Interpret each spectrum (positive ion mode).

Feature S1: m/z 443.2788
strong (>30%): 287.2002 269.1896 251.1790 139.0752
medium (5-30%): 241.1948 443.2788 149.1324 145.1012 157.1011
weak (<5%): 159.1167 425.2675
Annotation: Ion formula C27H39O5+; adduct and structure open. Confidence 1.00. Eluted at 297 s.
Assigned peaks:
m/z 443.2788 C27H39O5+ precursor
m/z 425.2675 C27H37O4+
m/z 287.2002 C19H27O2+
m/z 269.1896 C19H25O+
m/z 251.1790 C19H23+
m/z 241.1948 C18H25+
m/z 159.1167 C12H15+
m/z 157.1011 C12H13+
m/z 149.1324 C11H17+
m/z 145.1012 C11H13+
m/z 139.0752 C8H11O2+

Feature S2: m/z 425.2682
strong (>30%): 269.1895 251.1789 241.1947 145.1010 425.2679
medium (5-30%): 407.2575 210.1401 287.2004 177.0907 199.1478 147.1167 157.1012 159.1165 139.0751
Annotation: Ion formula C27H37O4+; adduct and structure open. Confidence 0.99. Eluted at 297 s.
Assigned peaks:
m/z 425.2679 C27H37O4+ precursor
m/z 407.2575 C27H35O3+
m/z 287.2004 C19H27O2+
m/z 269.1895 C19H25O+
m/z 251.1789 C19H23+
m/z 241.1947 C18H25+
m/z 210.1401 C16H18+•
m/z 199.1478 C15H19+
m/z 177.0907 C11H13O2+
m/z 159.1165 C12H15+
m/z 157.1012 C12H13+
m/z 147.1167 C11H15+
m/z 145.1010 C11H13+
m/z 139.0751 C8H11O2+

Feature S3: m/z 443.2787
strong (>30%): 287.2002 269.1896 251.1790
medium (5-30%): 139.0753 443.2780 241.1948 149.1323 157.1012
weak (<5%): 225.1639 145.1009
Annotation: Ion formula C27H39O5+; adduct and structure open. Confidence 1.00. Eluted at 298 s.
Assigned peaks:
m/z 443.2780 C27H39O5+ precursor
m/z 287.2002 C19H27O2+
m/z 269.1896 C19H25O+
m/z 251.1790 C19H23+
m/z 241.1948 C18H25+
m/z 225.1639 C17H21+
m/z 157.1012 C12H13+
m/z 149.1323 C11H17+
m/z 145.1009 C11H13+
m/z 139.0753 C8H11O2+

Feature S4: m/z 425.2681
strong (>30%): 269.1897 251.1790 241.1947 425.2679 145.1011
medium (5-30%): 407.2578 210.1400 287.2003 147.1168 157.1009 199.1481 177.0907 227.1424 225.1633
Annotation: Ion formula C27H37O4+; adduct and structure open. Confidence 0.99. Eluted at 298 s.
Assigned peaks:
m/z 425.2679 C27H37O4+ precursor
m/z 407.2578 C27H35O3+
m/z 287.2003 C19H27O2+
m/z 269.1897 C19H25O+
m/z 251.1790 C19H23+
m/z 241.1947 C18H25+
m/z 227.1424 C16H19O+
m/z 225.1633 C17H21+
m/z 210.1400 C16H18+•
m/z 199.1481 C15H19+
m/z 177.0907 C11H13O2+
m/z 157.1009 C12H13+
m/z 147.1168 C11H15+
m/z 145.1011 C11H13+

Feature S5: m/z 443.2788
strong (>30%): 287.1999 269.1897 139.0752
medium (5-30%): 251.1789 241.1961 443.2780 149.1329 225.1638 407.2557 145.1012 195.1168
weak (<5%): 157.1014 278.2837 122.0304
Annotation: Ion formula C27H39O5+; adduct and structure open. Confidence 1.00. Eluted at 300 s.
Assigned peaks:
m/z 443.2780 C27H39O5+ precursor
m/z 287.1999 C19H27O2+
m/z 269.1897 C19H25O+
m/z 251.1789 C19H23+
m/z 241.1961 C18H25+
m/z 225.1638 C17H21+
m/z 195.1168 C15H15+
m/z 157.1014 C12H13+
m/z 149.1329 C11H17+
m/z 145.1012 C11H13+
m/z 139.0752 C8H11O2+

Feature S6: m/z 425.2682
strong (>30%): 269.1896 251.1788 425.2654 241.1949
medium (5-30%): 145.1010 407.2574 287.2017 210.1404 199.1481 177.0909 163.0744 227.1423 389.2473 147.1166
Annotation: Ion formula C27H37O4+; adduct and structure open. Confidence 0.99. Eluted at 300 s.
Assigned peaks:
m/z 425.2654 C27H37O4+ precursor
m/z 407.2574 C27H35O3+
m/z 389.2473 C27H33O2+
m/z 287.2017 C19H27O2+
m/z 269.1896 C19H25O+
m/z 251.1788 C19H23+
m/z 241.1949 C18H25+
m/z 227.1423 C16H19O+
m/z 210.1404 C16H18+•
m/z 199.1481 C15H19+
m/z 177.0909 C11H13O2+
m/z 147.1166 C11H15+
m/z 145.1010 C11H13+

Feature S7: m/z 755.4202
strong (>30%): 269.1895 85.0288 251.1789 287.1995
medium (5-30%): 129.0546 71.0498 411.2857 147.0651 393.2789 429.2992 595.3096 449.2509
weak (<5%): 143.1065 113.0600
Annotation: Likely formula C39H62O14 ([M+H]+, ion C39H63O14+). Class: Steroids and steroid derivatives. Confidence 0.99. Eluted at 300 s.
Assigned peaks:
m/z 595.3096 C31H47O11+
m/z 429.2992 C27H41O4+
m/z 393.2789 C27H37O2+
m/z 269.1895 C19H25O+
m/z 251.1789 C19H23+
m/z 147.0651 C6H11O4+
m/z 143.1065 C8H15O2+
m/z 129.0546 C6H9O3+
m/z 113.0600 C6H9O2+
m/z 85.0288 C4H5O2+
m/z 71.0498 C4H7O+

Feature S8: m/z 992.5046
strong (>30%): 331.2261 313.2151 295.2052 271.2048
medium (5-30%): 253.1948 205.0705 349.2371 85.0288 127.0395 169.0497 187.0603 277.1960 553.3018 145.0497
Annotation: Likely formula C47H74O21 ([M+NH4]+, ion C47H78NO21+). Class: Steroids and steroid derivatives. Confidence 0.98. Eluted at 300 s.
Assigned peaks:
m/z 553.3018 C29H45O10+
m/z 349.2371 C21H33O4+
m/z 331.2261 C21H31O3+
m/z 295.2052 C21H27O+
m/z 277.1960 C21H25+
m/z 271.2048 C19H27O+
m/z 253.1948 C19H25+
m/z 205.0705 C8H13O6+
m/z 187.0603 C8H11O5+
m/z 169.0497 C8H9O4+
m/z 145.0497 C6H9O4+
m/z 127.0395 C6H7O3+
m/z 85.0288 C4H5O2+

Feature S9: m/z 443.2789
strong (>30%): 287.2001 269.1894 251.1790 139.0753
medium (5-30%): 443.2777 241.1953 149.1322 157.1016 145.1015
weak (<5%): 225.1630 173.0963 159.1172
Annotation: Ion formula C27H39O5+; adduct and structure open. Confidence 1.00. Eluted at 301 s.
Assigned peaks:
m/z 443.2777 C27H39O5+ precursor
m/z 287.2001 C19H27O2+
m/z 269.1894 C19H25O+
m/z 251.1790 C19H23+
m/z 241.1953 C18H25+
m/z 225.1630 C17H21+
m/z 173.0963 C12H13O+
m/z 159.1172 C12H15+
m/z 157.1016 C12H13+
m/z 149.1322 C11H17+
m/z 145.1015 C11H13+
m/z 139.0753 C8H11O2+

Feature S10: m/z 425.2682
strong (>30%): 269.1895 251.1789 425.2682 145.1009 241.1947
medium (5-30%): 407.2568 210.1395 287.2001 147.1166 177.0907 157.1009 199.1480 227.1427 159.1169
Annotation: Ion formula C27H37O4+; adduct and structure open. Confidence 0.99. Eluted at 301 s.
Assigned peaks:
m/z 425.2682 C27H37O4+ precursor
m/z 287.2001 C19H27O2+
m/z 269.1895 C19H25O+
m/z 251.1789 C19H23+
m/z 241.1947 C18H25+
m/z 227.1427 C16H19O+
m/z 210.1395 C16H18+•
m/z 199.1480 C15H19+
m/z 177.0907 C11H13O2+
m/z 159.1169 C12H15+
m/z 157.1009 C12H13+
m/z 147.1166 C11H15+
m/z 145.1009 C11H13+

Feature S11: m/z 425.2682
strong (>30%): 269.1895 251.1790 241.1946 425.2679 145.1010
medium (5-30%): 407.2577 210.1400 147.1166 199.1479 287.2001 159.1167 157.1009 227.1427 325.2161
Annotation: Ion formula C27H37O4+; adduct and structure open. Confidence 0.99. Eluted at 302 s.
Assigned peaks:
m/z 425.2679 C27H37O4+ precursor
m/z 407.2577 C27H35O3+
m/z 325.2161 C22H29O2+
m/z 287.2001 C19H27O2+
m/z 269.1895 C19H25O+
m/z 251.1790 C19H23+
m/z 241.1946 C18H25+
m/z 227.1427 C16H19O+
m/z 210.1400 C16H18+•
m/z 199.1479 C15H19+
m/z 159.1167 C12H15+
m/z 157.1009 C12H13+
m/z 147.1166 C11H15+
m/z 145.1010 C11H13+

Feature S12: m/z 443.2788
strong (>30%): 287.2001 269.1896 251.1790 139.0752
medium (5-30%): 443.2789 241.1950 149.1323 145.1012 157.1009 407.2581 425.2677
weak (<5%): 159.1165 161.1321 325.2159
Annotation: Ion formula C27H39O5+; adduct and structure open. Confidence 1.00. Eluted at 302 s.
Assigned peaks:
m/z 443.2789 C27H39O5+ precursor
m/z 425.2677 C27H37O4+
m/z 407.2581 C27H35O3+
m/z 325.2159 C22H29O2+
m/z 287.2001 C19H27O2+
m/z 269.1896 C19H25O+
m/z 251.1790 C19H23+
m/z 241.1950 C18H25+
m/z 161.1321 C12H17+
m/z 159.1165 C12H15+
m/z 157.1009 C12H13+
m/z 149.1323 C11H17+
m/z 145.1012 C11H13+
m/z 139.0752 C8H11O2+

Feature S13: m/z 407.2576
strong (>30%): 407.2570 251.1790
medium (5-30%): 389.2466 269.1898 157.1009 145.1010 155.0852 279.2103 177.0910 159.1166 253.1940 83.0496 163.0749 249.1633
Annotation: Ion formula C27H35O3+; adduct and structure open. Confidence 0.99. Eluted at 303 s.
Assigned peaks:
m/z 407.2570 C27H35O3+ precursor
m/z 389.2466 C27H33O2+
m/z 279.2103 C21H27+
m/z 269.1898 C19H25O+
m/z 251.1790 C19H23+
m/z 249.1633 C19H21+
m/z 177.0910 C11H13O2+
m/z 163.0749 C10H11O2+
m/z 159.1166 C12H15+
m/z 157.1009 C12H13+
m/z 155.0852 C12H11+
m/z 145.1010 C11H13+
m/z 83.0496 C5H7O+

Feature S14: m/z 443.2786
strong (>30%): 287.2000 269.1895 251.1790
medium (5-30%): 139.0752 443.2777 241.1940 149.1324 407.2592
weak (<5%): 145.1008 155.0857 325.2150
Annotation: Ion formula C27H39O5+; adduct and structure open. Confidence 1.00. Eluted at 304 s.
Assigned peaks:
m/z 443.2777 C27H39O5+ precursor
m/z 407.2592 C27H35O3+
m/z 287.2000 C19H27O2+
m/z 269.1895 C19H25O+
m/z 251.1790 C19H23+
m/z 155.0857 C12H11+
m/z 149.1324 C11H17+
m/z 145.1008 C11H13+
m/z 139.0752 C8H11O2+

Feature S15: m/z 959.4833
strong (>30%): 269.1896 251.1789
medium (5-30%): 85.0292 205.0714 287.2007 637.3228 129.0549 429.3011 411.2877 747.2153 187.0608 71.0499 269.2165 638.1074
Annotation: Likely formula C47H74O20 ([M+H]+, ion C47H75O20+). Confidence 0.92. Eluted at 304 s.
Assigned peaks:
m/z 637.3228 C33H49O12+
m/z 429.3011 C27H41O4+
m/z 287.2007 C19H27O2+
m/z 269.1896 C19H25O+
m/z 251.1789 C19H23+
m/z 205.0714 C8H13O6+
m/z 187.0608 C8H11O5+
m/z 129.0549 C6H9O3+
m/z 85.0292 C4H5O2+
m/z 71.0499 C4H7O+

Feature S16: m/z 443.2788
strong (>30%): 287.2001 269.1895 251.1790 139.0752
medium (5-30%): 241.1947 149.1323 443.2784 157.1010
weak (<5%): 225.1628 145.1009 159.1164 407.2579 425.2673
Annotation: Ion formula C27H39O5+; adduct and structure open. Confidence 1.00. Eluted at 305 s.
Assigned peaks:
m/z 443.2784 C27H39O5+ precursor
m/z 407.2579 C27H35O3+
m/z 287.2001 C19H27O2+
m/z 269.1895 C19H25O+
m/z 251.1790 C19H23+
m/z 241.1947 C18H25+
m/z 159.1164 C12H15+
m/z 157.1010 C12H13+
m/z 149.1323 C11H17+
m/z 145.1009 C11H13+
m/z 139.0752 C8H11O2+

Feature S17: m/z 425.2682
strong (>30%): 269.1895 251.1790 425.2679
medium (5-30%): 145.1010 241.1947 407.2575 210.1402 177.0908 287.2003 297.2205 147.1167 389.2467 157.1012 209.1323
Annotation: Ion formula C27H37O4+; adduct and structure open. Confidence 0.99. Eluted at 305 s.
Assigned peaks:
m/z 425.2679 C27H37O4+ precursor
m/z 407.2575 C27H35O3+
m/z 389.2467 C27H33O2+
m/z 297.2205 C21H29O+
m/z 287.2003 C19H27O2+
m/z 269.1895 C19H25O+
m/z 251.1790 C19H23+
m/z 241.1947 C18H25+
m/z 210.1402 C16H18+•
m/z 209.1323 C16H17+
m/z 177.0908 C11H13O2+
m/z 157.1012 C12H13+
m/z 147.1167 C11H15+
m/z 145.1010 C11H13+

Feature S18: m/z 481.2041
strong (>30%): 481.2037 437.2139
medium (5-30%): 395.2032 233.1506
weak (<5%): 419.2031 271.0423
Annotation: Likely formula C22H34O10 ([M+Na]+, ion C22H34NaO10+). Confidence 0.97. Eluted at 305 s.
Possible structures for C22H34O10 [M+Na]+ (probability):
0.35 CC1=CC(=O)CC(C)(C)C1CCC(C)OC1OC(COC(=O)CC(=O)O)C(O)C(O)C1O
0.65 not listed
Assigned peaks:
m/z 481.2037 C22H34NaO10+ precursor
m/z 437.2139 C21H34NaO8+
m/z 419.2031 C21H32NaO7+
m/z 395.2032 C19H32NaO7+
m/z 271.0423 C9H12NaO8+
m/z 233.1506 C13H22NaO2+

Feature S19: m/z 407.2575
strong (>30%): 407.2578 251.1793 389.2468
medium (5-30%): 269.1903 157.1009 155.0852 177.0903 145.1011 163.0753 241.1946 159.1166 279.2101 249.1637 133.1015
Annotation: Ion formula C27H35O3+; adduct and structure open. Confidence 0.99. Eluted at 306 s.
Assigned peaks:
m/z 407.2578 C27H35O3+ precursor
m/z 389.2468 C27H33O2+
m/z 279.2101 C21H27+
m/z 269.1903 C19H25O+
m/z 251.1793 C19H23+
m/z 249.1637 C19H21+
m/z 241.1946 C18H25+
m/z 177.0903 C11H13O2+
m/z 163.0753 C10H11O2+
m/z 159.1166 C12H15+
m/z 157.1009 C12H13+
m/z 155.0852 C12H11+
m/z 145.1011 C11H13+
m/z 133.1015 C10H13+

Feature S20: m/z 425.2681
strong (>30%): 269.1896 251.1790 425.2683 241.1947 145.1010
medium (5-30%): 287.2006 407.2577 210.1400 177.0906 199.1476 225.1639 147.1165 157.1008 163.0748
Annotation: Ion formula C27H37O4+; adduct and structure open. Confidence 0.99. Eluted at 306 s.
Assigned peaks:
m/z 425.2683 C27H37O4+ precursor
m/z 407.2577 C27H35O3+
m/z 287.2006 C19H27O2+
m/z 269.1896 C19H25O+
m/z 251.1790 C19H23+
m/z 241.1947 C18H25+
m/z 225.1639 C17H21+
m/z 210.1400 C16H18+•
m/z 199.1476 C15H19+
m/z 177.0906 C11H13O2+
m/z 163.0748 C10H11O2+
m/z 157.1008 C12H13+
m/z 147.1165 C11H15+
m/z 145.1010 C11H13+

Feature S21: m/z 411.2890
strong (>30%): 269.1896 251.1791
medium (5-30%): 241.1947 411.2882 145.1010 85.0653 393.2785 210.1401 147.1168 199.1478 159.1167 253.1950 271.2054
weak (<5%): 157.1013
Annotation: Ion formula C27H39O3+; adduct and structure open. Confidence 0.99. Eluted at 307 s.
Assigned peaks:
m/z 411.2882 C27H39O3+ precursor
m/z 393.2785 C27H37O2+
m/z 271.2054 C19H27O+
m/z 269.1896 C19H25O+
m/z 253.1950 C19H25+
m/z 251.1791 C19H23+
m/z 241.1947 C18H25+
m/z 199.1478 C15H19+
m/z 159.1167 C12H15+
m/z 157.1013 C12H13+
m/z 147.1168 C11H15+
m/z 145.1010 C11H13+
m/z 85.0653 C5H9O+

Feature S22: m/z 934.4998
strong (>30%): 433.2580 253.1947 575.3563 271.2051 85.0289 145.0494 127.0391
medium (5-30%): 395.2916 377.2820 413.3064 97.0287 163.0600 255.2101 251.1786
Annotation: Likely formula C45H72O19 ([M+NH4]+, ion C45H76NO19+). Class: Steroids and steroid derivatives. Confidence 0.97. Eluted at 307 s.
Possible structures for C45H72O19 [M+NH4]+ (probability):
0.09 C=C(CCC1(O)OC2CC3C4CC=C5CC(OC6OC(CO)C(OC7OC(CO)C(O)C(O)C7O)C(O)C6O)CCC5(C)C4CCC3(C)C2C1C)COC1OC(CO)C(O)C(O)C1O (in silico)
0.03 C=C(CCC1=C(C)C2C(CC3C4CCC5CC(OC6OC(CO)C(O)C(O)C6OC6OC(CO)C(O)C(O)C6O)CCC5(C)C4CC(O)C32C)O1)COC1OC(CO)C(O)C(O)C1O
0.03 C=C(CCC1=C(C)C2C(CC3C4CCC5CC(OC6OC(CO)C(O)C(O)C6OC6OC(CO)C(O)C(O)C6O)C(O)CC5(C)C4CCC32C)O1)COC1OC(CO)C(O)C(O)C1O
0.85 not listed
Assigned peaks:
m/z 575.3563 C33H51O8+
m/z 433.2580 C25H37O6+
m/z 413.3064 C27H41O3+
m/z 271.2051 C19H27O+
m/z 255.2101 C19H27+
m/z 253.1947 C19H25+
m/z 251.1786 C19H23+
m/z 163.0600 C6H11O5+
m/z 145.0494 C6H9O4+
m/z 127.0391 C6H7O3+
m/z 97.0287 C5H5O2+
m/z 85.0289 C4H5O2+

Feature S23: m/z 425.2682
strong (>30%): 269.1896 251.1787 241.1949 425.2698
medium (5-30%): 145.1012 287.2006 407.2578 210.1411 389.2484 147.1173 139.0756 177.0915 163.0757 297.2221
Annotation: Ion formula C27H37O4+; adduct and structure open. Confidence 0.99. Eluted at 307 s.
Assigned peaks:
m/z 425.2698 C27H37O4+ precursor
m/z 407.2578 C27H35O3+
m/z 389.2484 C27H33O2+
m/z 297.2221 C21H29O+
m/z 287.2006 C19H27O2+
m/z 269.1896 C19H25O+
m/z 251.1787 C19H23+
m/z 241.1949 C18H25+
m/z 210.1411 C16H18+•
m/z 177.0915 C11H13O2+
m/z 163.0757 C10H11O2+
m/z 147.1173 C11H15+
m/z 145.1012 C11H13+
m/z 139.0756 C8H11O2+

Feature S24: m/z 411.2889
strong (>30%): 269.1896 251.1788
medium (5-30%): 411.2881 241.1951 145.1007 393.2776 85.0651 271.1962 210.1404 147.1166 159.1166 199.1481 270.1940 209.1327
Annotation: Ion formula C27H39O3+; adduct and structure open. Confidence 0.99. Eluted at 308 s.
Assigned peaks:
m/z 411.2881 C27H39O3+ precursor
m/z 269.1896 C19H25O+
m/z 251.1788 C19H23+
m/z 241.1951 C18H25+
m/z 210.1404 C16H18+•
m/z 209.1327 C16H17+
m/z 199.1481 C15H19+
m/z 159.1166 C12H15+
m/z 147.1166 C11H15+
m/z 145.1007 C11H13+
m/z 85.0651 C5H9O+

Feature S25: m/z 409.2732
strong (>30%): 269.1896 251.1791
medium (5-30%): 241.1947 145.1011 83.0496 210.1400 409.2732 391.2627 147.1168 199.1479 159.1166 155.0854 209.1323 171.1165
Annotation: Ion formula C27H37O3+; adduct and structure open. Confidence 1.00. Eluted at 308 s.
Assigned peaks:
m/z 409.2732 C27H37O3+ precursor
m/z 391.2627 C27H35O2+
m/z 269.1896 C19H25O+
m/z 251.1791 C19H23+
m/z 241.1947 C18H25+
m/z 210.1400 C16H18+•
m/z 209.1323 C16H17+
m/z 199.1479 C15H19+
m/z 171.1165 C13H15+
m/z 159.1166 C12H15+
m/z 155.0854 C12H11+
m/z 147.1168 C11H15+
m/z 145.1011 C11H13+
m/z 83.0496 C5H7O+

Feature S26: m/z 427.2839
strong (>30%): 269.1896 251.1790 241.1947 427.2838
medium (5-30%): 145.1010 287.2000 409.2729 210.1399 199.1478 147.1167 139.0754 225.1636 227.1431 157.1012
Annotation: Ion formula C27H39O4+; adduct and structure open. Confidence 0.99. Eluted at 309 s.
Assigned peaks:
m/z 427.2838 C27H39O4+ precursor
m/z 409.2729 C27H37O3+
m/z 287.2000 C19H27O2+
m/z 269.1896 C19H25O+
m/z 251.1790 C19H23+
m/z 241.1947 C18H25+
m/z 227.1431 C16H19O+
m/z 225.1636 C17H21+
m/z 210.1399 C16H18+•
m/z 199.1478 C15H19+
m/z 157.1012 C12H13+
m/z 147.1167 C11H15+
m/z 145.1010 C11H13+
m/z 139.0754 C8H11O2+

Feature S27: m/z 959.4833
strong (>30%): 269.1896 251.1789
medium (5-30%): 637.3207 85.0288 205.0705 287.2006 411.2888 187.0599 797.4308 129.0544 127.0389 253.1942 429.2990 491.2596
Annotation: Likely formula C47H74O20 ([M+H]+, ion C47H75O20+). Class: Steroids and steroid derivatives. Confidence 0.96. Eluted at 310 s.
Assigned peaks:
m/z 797.4308 C41H65O15+
m/z 637.3207 C33H49O12+
m/z 491.2596 C34H35O3+
m/z 429.2990 C27H41O4+
m/z 411.2888 C27H39O3+
m/z 287.2006 C19H27O2+
m/z 269.1896 C19H25O+
m/z 251.1789 C19H23+
m/z 205.0705 C8H13O6+
m/z 187.0599 C8H11O5+
m/z 129.0544 C6H9O3+
m/z 127.0389 C6H7O3+
m/z 85.0288 C4H5O2+

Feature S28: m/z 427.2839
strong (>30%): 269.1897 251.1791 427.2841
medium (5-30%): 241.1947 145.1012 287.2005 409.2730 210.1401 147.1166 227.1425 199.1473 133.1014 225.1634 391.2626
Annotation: Ion formula C27H39O4+; adduct and structure open. Confidence 0.99. Eluted at 311 s.
Assigned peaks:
m/z 427.2841 C27H39O4+ precursor
m/z 409.2730 C27H37O3+
m/z 391.2626 C27H35O2+
m/z 287.2005 C19H27O2+
m/z 269.1897 C19H25O+
m/z 251.1791 C19H23+
m/z 241.1947 C18H25+
m/z 227.1425 C16H19O+
m/z 225.1634 C17H21+
m/z 210.1401 C16H18+•
m/z 199.1473 C15H19+
m/z 147.1166 C11H15+
m/z 145.1012 C11H13+
m/z 133.1014 C10H13+

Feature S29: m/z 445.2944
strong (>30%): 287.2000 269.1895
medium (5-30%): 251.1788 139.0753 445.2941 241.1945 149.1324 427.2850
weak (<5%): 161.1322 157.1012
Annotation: Ion formula C27H41O5+; adduct and structure open. Confidence 1.00. Eluted at 311 s.
Assigned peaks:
m/z 445.2941 C27H41O5+ precursor
m/z 427.2850 C27H39O4+
m/z 287.2000 C19H27O2+
m/z 269.1895 C19H25O+
m/z 251.1788 C19H23+
m/z 241.1945 C18H25+
m/z 161.1322 C12H17+
m/z 157.1012 C12H13+
m/z 149.1324 C11H17+
m/z 139.0753 C8H11O2+

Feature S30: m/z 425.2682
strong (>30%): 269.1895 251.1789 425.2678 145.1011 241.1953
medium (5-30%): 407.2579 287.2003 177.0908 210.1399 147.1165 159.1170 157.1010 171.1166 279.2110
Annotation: Ion formula C27H37O4+; adduct and structure open. Confidence 0.99. Eluted at 312 s.
Assigned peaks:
m/z 425.2678 C27H37O4+ precursor
m/z 407.2579 C27H35O3+
m/z 287.2003 C19H27O2+
m/z 279.2110 C21H27+
m/z 269.1895 C19H25O+
m/z 251.1789 C19H23+
m/z 241.1953 C18H25+
m/z 210.1399 C16H18+•
m/z 177.0908 C11H13O2+
m/z 171.1166 C13H15+
m/z 159.1170 C12H15+
m/z 157.1010 C12H13+
m/z 147.1165 C11H15+
m/z 145.1011 C11H13+

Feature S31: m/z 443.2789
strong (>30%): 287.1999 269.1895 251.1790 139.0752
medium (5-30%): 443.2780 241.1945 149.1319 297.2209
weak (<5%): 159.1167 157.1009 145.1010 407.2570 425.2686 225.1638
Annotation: Ion formula C27H39O5+; adduct and structure open. Confidence 1.00. Eluted at 312 s.
Assigned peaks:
m/z 443.2780 C27H39O5+ precursor
m/z 425.2686 C27H37O4+
m/z 407.2570 C27H35O3+
m/z 297.2209 C21H29O+
m/z 287.1999 C19H27O2+
m/z 269.1895 C19H25O+
m/z 251.1790 C19H23+
m/z 241.1945 C18H25+
m/z 225.1638 C17H21+
m/z 159.1167 C12H15+
m/z 157.1009 C12H13+
m/z 149.1319 C11H17+
m/z 145.1010 C11H13+
m/z 139.0752 C8H11O2+

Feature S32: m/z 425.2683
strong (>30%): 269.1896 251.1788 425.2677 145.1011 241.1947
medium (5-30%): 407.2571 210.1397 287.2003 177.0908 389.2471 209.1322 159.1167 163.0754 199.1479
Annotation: Ion formula C27H37O4+; adduct and structure open. Confidence 0.99. Eluted at 313 s.
Assigned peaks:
m/z 425.2677 C27H37O4+ precursor
m/z 407.2571 C27H35O3+
m/z 389.2471 C27H33O2+
m/z 287.2003 C19H27O2+
m/z 269.1896 C19H25O+
m/z 251.1788 C19H23+
m/z 241.1947 C18H25+
m/z 210.1397 C16H18+•
m/z 209.1322 C16H17+
m/z 199.1479 C15H19+
m/z 177.0908 C11H13O2+
m/z 163.0754 C10H11O2+
m/z 159.1167 C12H15+
m/z 145.1011 C11H13+

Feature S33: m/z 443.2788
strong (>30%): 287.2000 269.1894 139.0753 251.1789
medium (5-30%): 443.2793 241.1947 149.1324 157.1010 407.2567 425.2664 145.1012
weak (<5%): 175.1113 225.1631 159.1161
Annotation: Ion formula C27H39O5+; adduct and structure open. Confidence 1.00. Eluted at 313 s.
Assigned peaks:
m/z 443.2793 C27H39O5+ precursor
m/z 287.2000 C19H27O2+
m/z 269.1894 C19H25O+
m/z 251.1789 C19H23+
m/z 241.1947 C18H25+
m/z 225.1631 C17H21+
m/z 175.1113 C12H15O+
m/z 159.1161 C12H15+
m/z 157.1010 C12H13+
m/z 149.1324 C11H17+
m/z 145.1012 C11H13+
m/z 139.0753 C8H11O2+

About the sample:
Organism or sample type: Ruscus aculeatus
Acquired on: Orbitrap Fusion
Setting: botanical garden, adult live plants
Material: flower
Data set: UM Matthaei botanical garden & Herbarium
